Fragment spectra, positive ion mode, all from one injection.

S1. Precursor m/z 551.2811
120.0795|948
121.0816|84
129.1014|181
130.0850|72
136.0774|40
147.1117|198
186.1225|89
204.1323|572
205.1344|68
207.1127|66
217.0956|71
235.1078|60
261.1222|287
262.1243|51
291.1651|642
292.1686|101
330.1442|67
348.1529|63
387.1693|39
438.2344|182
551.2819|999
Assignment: Likely formula C25H38N6O8 ([M+H]+, ion C25H39N6O8+). Class: Polypeptides. Confidence 0.98. Retention time: 127 s.
Ranked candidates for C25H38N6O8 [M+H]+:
  CC(=O)NC(C)C(=O)NC(Cc1ccccc1)C(=O)NC(CO)C(=O)NCC(=O)NC(CCCCN)C(=O)O (in silico), p=23%
  something else, p=77%
Peak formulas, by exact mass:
  551.2819 C25H39N6O8+ precursor
  348.1529 C17H22N3O5+
  291.1651 C11H23N4O5+
  261.1222 C14H17N2O3+
  217.0956 C12H13N2O2+
  204.1323 C8H18N3O3+
  186.1225 C8H16N3O2+
  147.1117 C6H15N2O2+
  130.0850 C6H12NO2+
  129.1014 C6H13N2O+

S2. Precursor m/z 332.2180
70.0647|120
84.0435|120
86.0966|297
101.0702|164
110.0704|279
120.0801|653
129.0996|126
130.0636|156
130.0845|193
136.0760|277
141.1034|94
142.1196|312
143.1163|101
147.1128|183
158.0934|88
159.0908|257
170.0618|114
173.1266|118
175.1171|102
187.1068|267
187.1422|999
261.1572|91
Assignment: Likely formula C15H29N3O5 ([M+H]+, ion C15H30N3O5+). Confidence 0.96. Retention time: 142 s.
Peak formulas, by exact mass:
  261.1572 C15H21N2O2+ loss of H9NO3
  187.1422 C9H19N2O2+ loss of C6H11NO3
  187.1068 C8H15N2O3+ loss of C7H15NO2
  173.1266 C8H17N2O2+ loss of C7H13NO3
  159.0908 C10H11N2+ loss of C5H19NO5
  143.1163 C7H15N2O+ loss of C8H15NO4
  130.0845 C6H12NO2+
  130.0636 C9H8N+
  110.0704 C5H8N3+
  101.0702 C4H9N2O+
  86.0966 C5H12N+
  84.0435 C4H6NO+
  70.0647 C4H8N+

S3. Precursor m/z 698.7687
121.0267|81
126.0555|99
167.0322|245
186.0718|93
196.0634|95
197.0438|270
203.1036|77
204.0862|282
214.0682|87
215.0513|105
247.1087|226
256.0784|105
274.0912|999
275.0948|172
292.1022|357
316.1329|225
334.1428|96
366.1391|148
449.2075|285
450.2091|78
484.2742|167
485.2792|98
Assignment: Unknown. Retention time: 144 s.

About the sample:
Source: Mus musculus
Instrument: impact
Method: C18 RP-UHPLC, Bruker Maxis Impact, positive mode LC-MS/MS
